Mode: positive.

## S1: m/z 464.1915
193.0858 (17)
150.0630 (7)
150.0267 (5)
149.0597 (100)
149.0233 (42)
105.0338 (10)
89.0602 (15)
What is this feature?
C23H30NO9+; most likely C23H26O9 as [M+NH4]+. No structure assigned. Estimated probability 0.99. RT = 4.3 min.
Chance of each structure for C23H26O9 [M+NH4]+: O=C(OCCOCCOC(=O)c1ccccc1C(=O)OCCOCCO)c1ccccc1 (in silico): 23%; something else: 77%
Peak formulas, by exact mass: 89.0602 C4H9O2+; 105.0338 C7H5O+; 149.0233 C8H5O3+; 149.0597 C9H9O2+; 193.0858 C11H13O3+

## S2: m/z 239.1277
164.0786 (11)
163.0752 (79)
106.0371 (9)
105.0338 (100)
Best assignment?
C13H19O4+; most likely C13H18O4 as [M+H]+. No structure assigned. Estimated probability 0.96. RT = 3.7 min.
Peak formulas, by exact mass: 105.0338 C7H5O+; 163.0752 C10H11O2+ loss of C3H8O2

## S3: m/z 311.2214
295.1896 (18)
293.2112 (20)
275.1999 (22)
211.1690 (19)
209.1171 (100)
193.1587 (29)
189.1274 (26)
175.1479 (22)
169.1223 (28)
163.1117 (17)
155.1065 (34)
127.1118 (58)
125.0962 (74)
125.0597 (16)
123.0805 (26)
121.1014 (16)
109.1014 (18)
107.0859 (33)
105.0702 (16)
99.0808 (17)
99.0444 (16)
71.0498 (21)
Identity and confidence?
Composition C18H31O4+; not identified further. Estimated probability 1.00. RT = 3.6 min.
Peak formulas, by exact mass: 71.0498 C4H7O+; 99.0444 C5H7O2+; 99.0808 C6H11O+; 105.0702 C8H9+; 107.0859 C8H11+; 109.1014 C8H13+; 121.1014 C9H13+; 123.0805 C8H11O+; 125.0597 C7H9O2+; 125.0962 C8H13O+; 127.1118 C8H15O+; 155.1065 C9H15O2+; 163.1117 C11H15O+; 169.1223 C10H17O2+; 175.1479 C13H19+; 193.1587 C13H21O+; 209.1171 C12H17O3+; 211.1690 C13H23O2+; 293.2112 C18H29O3+ loss of H2O

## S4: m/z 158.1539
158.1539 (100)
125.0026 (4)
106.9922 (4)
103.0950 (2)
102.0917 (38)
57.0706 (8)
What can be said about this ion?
Composition C9H20NO+; not identified further. Estimated probability 1.00. RT = 4.1 min.
Peak formulas, by exact mass: 57.0706 C4H9+; 102.0917 C5H12NO+ loss of C4H8; 158.1539 C9H20NO+ precursor

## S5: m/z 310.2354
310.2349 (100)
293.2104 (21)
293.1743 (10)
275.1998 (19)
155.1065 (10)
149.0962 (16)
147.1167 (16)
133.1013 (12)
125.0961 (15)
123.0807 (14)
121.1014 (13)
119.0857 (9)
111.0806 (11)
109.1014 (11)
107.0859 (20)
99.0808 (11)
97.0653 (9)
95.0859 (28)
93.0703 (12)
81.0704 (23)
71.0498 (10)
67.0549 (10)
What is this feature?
Composition C16H33NNaO3+; not identified further. Another ion of the same compound would help confirm this. Estimated probability 0.94. RT = 4.0 min.
Peak formulas, by exact mass: 67.0549 C5H7+; 71.0498 C4H7O+; 81.0704 C6H9+; 93.0703 C7H9+; 95.0859 C7H11+; 97.0653 C6H9O+; 99.0808 C6H11O+; 107.0859 C8H11+; 109.1014 C8H13+; 111.0806 C7H11O+; 119.0857 C9H11+; 121.1014 C9H13+; 123.0807 C8H11O+; 125.0961 C8H13O+; 133.1013 C10H13+; 147.1167 C11H15+; 149.0962 C10H13O+; 155.1065 C9H15O2+; 310.2349 C16H33NNaO3+ precursor

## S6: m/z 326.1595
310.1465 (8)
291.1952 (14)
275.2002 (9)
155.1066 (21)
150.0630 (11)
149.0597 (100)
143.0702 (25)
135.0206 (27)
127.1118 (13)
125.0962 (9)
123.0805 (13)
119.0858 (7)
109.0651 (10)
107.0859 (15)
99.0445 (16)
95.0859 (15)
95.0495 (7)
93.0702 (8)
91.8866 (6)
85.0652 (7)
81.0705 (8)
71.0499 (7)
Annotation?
C16H24NO6+; most likely C16H20O6 as [M+NH4]+. No structure assigned. Estimated probability 0.94. RT = 4.1 min.
Chance of each structure for C16H20O6 [M+NH4]+: CC(=O)CCC(=O)OCCOCCOC(=O)c1ccccc1 (in silico): 14%; something else: 86%
Peak formulas, by exact mass: 71.0499 C4H7O+; 81.0705 C6H9+; 85.0652 C5H9O+; 93.0702 C7H9+; 95.0495 C6H7O+; 95.0859 C7H11+; 99.0445 C5H7O2+; 107.0859 C8H11+; 109.0651 C7H9O+; 119.0858 C9H11+; 123.0805 C8H11O+; 125.0962 C8H13O+; 127.1118 C8H15O+; 143.0702 C7H11O3+; 149.0597 C9H9O2+; 155.1066 C9H15O2+

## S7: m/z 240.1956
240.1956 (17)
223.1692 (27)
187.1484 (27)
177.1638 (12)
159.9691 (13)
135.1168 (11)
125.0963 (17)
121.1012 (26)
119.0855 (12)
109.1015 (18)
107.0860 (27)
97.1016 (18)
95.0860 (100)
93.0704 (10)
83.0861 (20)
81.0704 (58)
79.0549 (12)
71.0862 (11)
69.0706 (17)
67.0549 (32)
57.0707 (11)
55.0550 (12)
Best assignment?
Composition C14H26NO2+; not identified further. Estimated probability 0.99. RT = 4.2 min.
Peak formulas, by exact mass: 55.0550 C4H7+; 57.0707 C4H9+; 67.0549 C5H7+; 69.0706 C5H9+; 71.0862 C5H11+; 79.0549 C6H7+; 81.0704 C6H9+; 83.0861 C6H11+; 93.0704 C7H9+; 95.0860 C7H11+; 97.1016 C7H13+; 107.0860 C8H11+; 109.1015 C8H13+; 119.0855 C9H11+; 121.1012 C9H13+; 125.0963 C8H13O+; 135.1168 C10H15+; 177.1638 C13H21+ loss of CH5NO2; 187.1484 C14H19+ loss of 2 H2O + NH3; 223.1692 C14H23O2+ loss of NH3; 240.1956 C14H26NO2+ precursor

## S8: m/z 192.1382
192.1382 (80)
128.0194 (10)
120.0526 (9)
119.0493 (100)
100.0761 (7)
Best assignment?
Composition C12H18NO+; not identified further. Estimated probability 1.00. RT = 4.0 min.
Peak formulas, by exact mass: 100.0761 C5H10NO+ loss of C7H8; 119.0493 C8H7O+ loss of C4H11N; 192.1382 C12H18NO+ precursor

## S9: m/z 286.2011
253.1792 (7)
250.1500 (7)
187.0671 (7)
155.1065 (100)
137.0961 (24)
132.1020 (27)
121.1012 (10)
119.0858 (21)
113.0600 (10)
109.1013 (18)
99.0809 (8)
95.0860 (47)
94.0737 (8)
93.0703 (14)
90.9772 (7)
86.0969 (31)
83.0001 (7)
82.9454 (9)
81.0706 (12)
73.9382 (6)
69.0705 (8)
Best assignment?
Composition C15H28NO4+; not identified further. Class: Carboxylic acids and derivatives. Estimated probability 1.00. RT = 4.2 min.
Peak formulas, by exact mass: 69.0705 C5H9+; 81.0706 C6H9+; 86.0969 C5H12N+; 93.0703 C7H9+; 95.0860 C7H11+; 99.0809 C6H11O+; 109.1013 C8H13+; 113.0600 C6H9O2+; 119.0858 C9H11+; 121.1012 C9H13+; 132.1020 C6H14NO2+; 137.0961 C9H13O+; 155.1065 C9H15O2+

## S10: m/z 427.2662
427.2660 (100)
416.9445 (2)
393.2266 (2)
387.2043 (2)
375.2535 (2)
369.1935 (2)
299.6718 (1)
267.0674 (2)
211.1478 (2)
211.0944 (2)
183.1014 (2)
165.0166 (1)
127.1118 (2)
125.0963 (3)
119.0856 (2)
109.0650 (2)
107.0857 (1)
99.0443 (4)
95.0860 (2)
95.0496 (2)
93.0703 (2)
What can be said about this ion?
C21H40NaO7+; most likely C21H40O7 as [M+Na]+. No structure assigned. Another ion of the same compound would help confirm this. Estimated probability 0.92. RT = 3.9 min.
Peak formulas, by exact mass: 93.0703 C7H9+; 95.0496 C6H7O+; 95.0860 C7H11+; 99.0443 C5H7O2+; 107.0857 C8H11+; 109.0650 C7H9O+; 119.0856 C9H11+; 125.0963 C8H13O+; 127.1118 C8H15O+; 183.1014 C10H15O3+; 211.0944 C9H16NaO4+; 211.1478 C16H19+; 427.2660 C21H40NaO7+ precursor

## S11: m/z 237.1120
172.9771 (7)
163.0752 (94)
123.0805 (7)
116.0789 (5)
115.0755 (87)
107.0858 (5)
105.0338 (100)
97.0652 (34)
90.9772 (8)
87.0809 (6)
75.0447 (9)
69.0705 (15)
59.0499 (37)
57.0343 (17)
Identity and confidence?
C13H17O4+; most likely C13H16O4 as [M+H]+. No structure assigned. Class: Benzene and substituted derivatives. Estimated probability 0.97. RT = 4.1 min.
Peak formulas, by exact mass: 57.0343 C3H5O+; 59.0499 C3H7O+; 69.0705 C5H9+; 75.0447 C3H7O2+; 87.0809 C5H11O+; 97.0652 C6H9O+; 105.0338 C7H5O+; 107.0858 C8H11+; 115.0755 C6H11O2+; 123.0805 C8H11O+; 163.0752 C10H11O2+ loss of C3H6O2

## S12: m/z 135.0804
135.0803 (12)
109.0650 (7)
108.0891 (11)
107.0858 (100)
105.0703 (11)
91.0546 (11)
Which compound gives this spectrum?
Composition C9H11O+; not identified further. Estimated probability 1.00. RT = 4.2 min.
Peak formulas, by exact mass: 91.0546 C7H7+ loss of C2H4O; 105.0703 C8H9+ loss of CH2O; 107.0858 C8H11+ loss of CO; 109.0650 C7H9O+ loss of C2H2; 135.0803 C9H11O+ precursor

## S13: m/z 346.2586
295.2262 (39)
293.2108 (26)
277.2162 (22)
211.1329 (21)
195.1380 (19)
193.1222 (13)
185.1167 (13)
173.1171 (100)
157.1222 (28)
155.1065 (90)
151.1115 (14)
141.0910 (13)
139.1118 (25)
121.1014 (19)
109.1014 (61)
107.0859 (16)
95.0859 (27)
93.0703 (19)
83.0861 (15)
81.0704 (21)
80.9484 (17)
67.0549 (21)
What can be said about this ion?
C18H36NO5+; most likely C18H32O5 as [M+NH4]+. No structure assigned. Estimated probability 0.97. RT = 4.1 min.
Peak formulas, by exact mass: 67.0549 C5H7+; 81.0704 C6H9+; 83.0861 C6H11+; 93.0703 C7H9+; 95.0859 C7H11+; 107.0859 C8H11+; 109.1014 C8H13+; 121.1014 C9H13+; 139.1118 C9H15O+; 141.0910 C8H13O2+; 151.1115 C10H15O+; 155.1065 C9H15O2+; 157.1222 C9H17O2+; 173.1171 C9H17O3+; 185.1167 C10H17O3+; 293.2108 C18H29O3+ loss of 2 H2O + NH3

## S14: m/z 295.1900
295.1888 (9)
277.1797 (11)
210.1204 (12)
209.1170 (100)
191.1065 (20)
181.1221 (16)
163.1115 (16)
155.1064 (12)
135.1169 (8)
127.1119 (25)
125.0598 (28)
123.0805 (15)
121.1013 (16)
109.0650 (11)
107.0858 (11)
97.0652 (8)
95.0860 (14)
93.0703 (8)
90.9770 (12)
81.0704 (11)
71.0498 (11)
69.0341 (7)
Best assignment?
Composition C17H27O4+; not identified further. Estimated probability 1.00. RT = 3.6 min.
Peak formulas, by exact mass: 69.0341 C4H5O+; 71.0498 C4H7O+; 81.0704 C6H9+; 93.0703 C7H9+; 95.0860 C7H11+; 97.0652 C6H9O+; 107.0858 C8H11+; 109.0650 C7H9O+; 121.1013 C9H13+; 123.0805 C8H11O+; 125.0598 C7H9O2+; 127.1119 C8H15O+; 135.1169 C10H15+; 155.1064 C9H15O2+; 163.1115 C11H15O+; 181.1221 C11H17O2+; 191.1065 C12H15O2+; 209.1170 C12H17O3+ loss of C5H10O; 277.1797 C17H25O3+ loss of H2O; 295.1888 C17H27O4+ precursor

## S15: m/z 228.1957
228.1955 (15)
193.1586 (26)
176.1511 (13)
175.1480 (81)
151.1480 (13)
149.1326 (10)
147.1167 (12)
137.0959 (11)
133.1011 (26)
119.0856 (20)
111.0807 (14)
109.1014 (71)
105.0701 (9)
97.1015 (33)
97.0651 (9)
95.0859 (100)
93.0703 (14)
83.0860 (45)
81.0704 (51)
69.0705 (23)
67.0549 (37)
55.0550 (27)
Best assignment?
Composition C13H26NO2+; not identified further. Class: Fatty Acyls. Estimated probability 1.00. RT = 4.2 min.
Peak formulas, by exact mass: 55.0550 C4H7+; 67.0549 C5H7+; 69.0705 C5H9+; 81.0704 C6H9+; 83.0860 C6H11+; 93.0703 C7H9+; 95.0859 C7H11+; 97.0651 C6H9O+; 97.1015 C7H13+; 105.0701 C8H9+; 109.1014 C8H13+; 111.0807 C7H11O+; 119.0856 C9H11+; 133.1011 C10H13+ loss of C3H13NO2; 147.1167 C11H15+ loss of C2H11NO2; 149.1326 C11H17+ loss of C2H9NO2; 151.1480 C11H19+ loss of C2H7NO2; 175.1480 C13H19+ loss of 2 H2O + NH3; 193.1586 C13H21O+ loss of H2O + NH3; 228.1955 C13H26NO2+ precursor

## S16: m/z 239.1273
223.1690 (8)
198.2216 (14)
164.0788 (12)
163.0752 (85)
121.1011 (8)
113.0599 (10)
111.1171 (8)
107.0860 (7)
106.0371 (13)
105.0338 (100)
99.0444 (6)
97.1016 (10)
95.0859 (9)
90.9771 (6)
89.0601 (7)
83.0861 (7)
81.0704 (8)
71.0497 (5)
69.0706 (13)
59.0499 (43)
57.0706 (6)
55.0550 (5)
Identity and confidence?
C13H19O4+; most likely C13H18O4 as [M+H]+. No structure assigned. Estimated probability 0.94. RT = 4.1 min.
Peak formulas, by exact mass: 55.0550 C4H7+; 57.0706 C4H9+; 59.0499 C3H7O+; 69.0706 C5H9+; 71.0497 C4H7O+; 81.0704 C6H9+; 83.0861 C6H11+; 89.0601 C4H9O2+; 95.0859 C7H11+; 97.1016 C7H13+; 99.0444 C5H7O2+; 105.0338 C7H5O+; 107.0860 C8H11+; 111.1171 C8H15+; 113.0599 C6H9O2+; 121.1011 C9H13+; 163.0752 C10H11O2+ loss of C3H8O2

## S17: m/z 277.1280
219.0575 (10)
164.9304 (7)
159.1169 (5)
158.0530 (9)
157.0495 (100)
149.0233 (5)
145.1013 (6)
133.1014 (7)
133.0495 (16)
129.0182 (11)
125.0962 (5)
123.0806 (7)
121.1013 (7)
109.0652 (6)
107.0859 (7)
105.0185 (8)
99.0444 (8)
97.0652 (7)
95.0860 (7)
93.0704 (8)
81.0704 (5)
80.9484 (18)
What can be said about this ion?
[M+H]+ of C12H20O7: Triethyl citrate, CCOC(=O)CC(O)(CC(=O)OCC)C(=O)OCC. Estimated probability 0.91. RT = 3.7 min.
Chance of each structure for C12H20O7 [M+H]+: Triethyl citrate, CCOC(=O)CC(O)(CC(=O)OCC)C(=O)OCC: 91%; something else: 9%
Peak formulas, by exact mass: 81.0704 C6H9+; 93.0704 C7H9+; 95.0860 C7H11+; 97.0652 C6H9O+; 99.0444 C5H7O2+; 105.0185 C3H5O4+; 107.0859 C8H11+; 109.0652 C7H9O+; 121.1013 C9H13+; 123.0806 C8H11O+; 125.0962 C8H13O+; 129.0182 C5H5O4+; 133.0495 C5H9O4+; 133.1014 C10H13+; 145.1013 C11H13+; 149.0233 C8H5O3+; 157.0495 C7H9O4+

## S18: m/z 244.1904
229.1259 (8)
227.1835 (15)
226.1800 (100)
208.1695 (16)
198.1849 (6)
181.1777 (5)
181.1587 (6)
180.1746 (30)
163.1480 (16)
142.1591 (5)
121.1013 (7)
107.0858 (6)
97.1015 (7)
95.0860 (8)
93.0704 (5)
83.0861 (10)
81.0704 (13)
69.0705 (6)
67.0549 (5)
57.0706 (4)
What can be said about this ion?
C13H26NO3+; most likely C13H25NO3 as [M+H]+. No structure assigned. Estimated probability 0.97. RT = 3.8 min.
Chance of each structure for C13H25NO3 [M+H]+: 13-amino-13-oxotridecanoic acid, NC(=O)CCCCCCCCCCCC(=O)O (in silico): 21%; something else: 79%
Peak formulas, by exact mass: 57.0706 C4H9+; 67.0549 C5H7+; 69.0705 C5H9+; 81.0704 C6H9+; 83.0861 C6H11+; 93.0704 C7H9+; 95.0860 C7H11+; 97.1015 C7H13+; 107.0858 C8H11+; 121.1013 C9H13+; 142.1591 C9H20N+; 163.1480 C12H19+ loss of CH7NO3; 180.1746 C12H22N+ loss of CH2O2 + H2O; 181.1587 C12H21O+ loss of CH5NO2; 198.1849 C12H24NO+ loss of CH2O2; 208.1695 C13H22NO+ loss of 2 H2O; 226.1800 C13H24NO2+ loss of H2O

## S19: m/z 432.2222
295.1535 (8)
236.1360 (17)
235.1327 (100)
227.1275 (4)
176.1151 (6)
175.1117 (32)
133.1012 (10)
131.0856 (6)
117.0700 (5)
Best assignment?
C20H34NO9+; most likely C20H30O9 as [M+NH4]+. No structure assigned. Estimated probability 0.98. RT = 4.0 min.
Peak formulas, by exact mass: 117.0700 C9H9+; 131.0856 C10H11+; 133.1012 C10H13+; 175.1117 C12H15O+; 227.1275 C12H19O4+; 235.1327 C14H19O3+

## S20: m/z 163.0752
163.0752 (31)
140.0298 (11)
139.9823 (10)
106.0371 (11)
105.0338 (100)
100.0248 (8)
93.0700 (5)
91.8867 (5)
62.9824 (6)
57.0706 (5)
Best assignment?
Composition C10H11O2+; not identified further. Estimated probability 0.94. RT = 4.1 min.
Peak formulas, by exact mass: 93.0700 C7H9+ loss of C3H2O2; 105.0338 C7H5O+ loss of C3H6O; 163.0752 C10H11O2+ precursor

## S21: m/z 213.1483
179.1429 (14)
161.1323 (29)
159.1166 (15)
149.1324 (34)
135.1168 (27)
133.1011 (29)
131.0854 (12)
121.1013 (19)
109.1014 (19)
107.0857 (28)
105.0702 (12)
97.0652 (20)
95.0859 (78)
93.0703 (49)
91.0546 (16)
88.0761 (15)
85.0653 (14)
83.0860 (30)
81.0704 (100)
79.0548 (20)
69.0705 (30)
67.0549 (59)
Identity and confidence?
Composition C12H21O3+; not identified further. Estimated probability 1.00. RT = 3.9 min.
Chance of each structure for C12H22O4 [M+H-H2O]+: Dodecanedioic acid, O=C(O)CCCCCCCCCCC(=O)O: 13%; something else: 87%
Peak formulas, by exact mass: 67.0549 C5H7+; 69.0705 C5H9+; 79.0548 C6H7+; 81.0704 C6H9+; 83.0860 C6H11+; 85.0653 C5H9O+; 91.0546 C7H7+; 93.0703 C7H9+; 95.0859 C7H11+; 97.0652 C6H9O+; 105.0702 C8H9+; 107.0857 C8H11+; 109.1014 C8H13+; 121.1013 C9H13+ loss of C3H8O3; 131.0854 C10H11+ loss of C2H10O3; 133.1011 C10H13+ loss of C2H8O3; 135.1168 C10H15+ loss of C2H6O3; 149.1324 C11H17+ loss of CH2O2 + H2O; 159.1166 C12H15+ loss of 3 H2O

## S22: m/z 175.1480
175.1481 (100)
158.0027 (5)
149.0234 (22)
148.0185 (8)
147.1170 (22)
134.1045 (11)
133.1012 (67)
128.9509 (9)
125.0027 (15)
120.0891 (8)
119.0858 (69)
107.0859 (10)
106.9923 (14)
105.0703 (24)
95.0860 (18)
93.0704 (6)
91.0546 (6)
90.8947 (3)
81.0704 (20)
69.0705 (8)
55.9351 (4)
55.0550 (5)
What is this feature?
Composition C13H19+; not identified further. Estimated probability 1.00. RT = 3.7 min.
Peak formulas, by exact mass: 55.0550 C4H7+; 69.0705 C5H9+; 81.0704 C6H9+ loss of C7H10; 91.0546 C7H7+ loss of C6H12; 93.0704 C7H9+ loss of C6H10; 95.0860 C7H11+ loss of C6H8; 105.0703 C8H9+ loss of C5H10; 107.0859 C8H11+ loss of C5H8; 119.0858 C9H11+ loss of C4H8; 133.1012 C10H13+ loss of C3H6; 147.1170 C11H15+ loss of C2H4; 175.1481 C13H19+ precursor

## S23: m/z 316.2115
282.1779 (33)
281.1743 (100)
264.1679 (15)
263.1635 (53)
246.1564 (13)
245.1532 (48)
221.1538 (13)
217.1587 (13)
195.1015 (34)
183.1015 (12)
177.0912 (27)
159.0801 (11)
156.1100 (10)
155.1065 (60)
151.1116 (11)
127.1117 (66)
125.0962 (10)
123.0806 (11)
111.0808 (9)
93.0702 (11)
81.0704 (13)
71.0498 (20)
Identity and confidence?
C16H30NO5+; most likely C16H26O5 as [M+NH4]+. No structure assigned. Estimated probability 0.95. RT = 3.6 min.
Peak formulas, by exact mass: 71.0498 C4H7O+; 81.0704 C6H9+; 93.0702 C7H9+; 111.0808 C7H11O+; 123.0806 C8H11O+; 125.0962 C8H13O+; 127.1117 C8H15O+; 151.1116 C10H15O+; 155.1065 C9H15O2+; 159.0801 C11H11O+; 183.1015 C10H15O3+; 217.1587 C15H21O+ loss of CH9NO4; 221.1538 C14H21O2+ loss of C2H9NO3; 245.1532 C16H21O2+ loss of H9NO3; 281.1743 C16H25O4+ loss of H2O + NH3

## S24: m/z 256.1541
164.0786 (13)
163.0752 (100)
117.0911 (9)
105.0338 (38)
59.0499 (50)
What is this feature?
C13H22NO4+; most likely C13H18O4 as [M+NH4]+. No structure assigned. Estimated probability 0.99. RT = 3.9 min.
Chance of each structure for C13H18O4 [M+NH4]+: 1-(2-hydroxypropoxy)propan-2-yl benzoate, CC(O)COCC(C)OC(=O)c1ccccc1: 13%; 1-(1-hydroxypropan-2-yloxy)propan-2-yl benzoate, CC(CO)OCC(C)OC(=O)c1ccccc1: 10%; 2-(2-hydroxypropoxy)propyl benzoate, CC(O)COC(C)COC(=O)c1ccccc1: 4%; 2-(1-hydroxypropan-2-yloxy)propyl benzoate, CC(CO)OC(C)COC(=O)c1ccccc1: 3%; something else: 70%
Peak formulas, by exact mass: 59.0499 C3H7O+; 105.0338 C7H5O+; 117.0911 C6H13O2+; 163.0752 C10H11O2+ loss of C3H11NO2

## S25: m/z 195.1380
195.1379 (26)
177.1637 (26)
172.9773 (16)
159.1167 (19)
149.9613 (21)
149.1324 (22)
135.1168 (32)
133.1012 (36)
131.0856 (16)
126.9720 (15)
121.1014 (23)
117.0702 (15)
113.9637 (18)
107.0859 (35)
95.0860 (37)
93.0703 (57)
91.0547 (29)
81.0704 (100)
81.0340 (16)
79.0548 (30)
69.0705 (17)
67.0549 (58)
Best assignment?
Composition C12H19O2+; not identified further. Estimated probability 1.00. RT = 4.1 min.
Peak formulas, by exact mass: 67.0549 C5H7+; 69.0705 C5H9+; 79.0548 C6H7+; 81.0340 C5H5O+; 81.0704 C6H9+; 91.0547 C7H7+; 93.0703 C7H9+; 95.0860 C7H11+; 107.0859 C8H11+ loss of C4H8O2; 117.0702 C9H9+ loss of C3H10O2; 121.1014 C9H13+ loss of C3H6O2; 131.0856 C10H11+ loss of C2H8O2; 133.1012 C10H13+ loss of C2H6O2; 135.1168 C10H15+ loss of C2H4O2; 149.1324 C11H17+ loss of CH2O2; 159.1167 C12H15+ loss of 2 H2O; 195.1379 C12H19O2+ precursor

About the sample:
Study organism: Homo sapiens
Acquired on: Q Exactive
Study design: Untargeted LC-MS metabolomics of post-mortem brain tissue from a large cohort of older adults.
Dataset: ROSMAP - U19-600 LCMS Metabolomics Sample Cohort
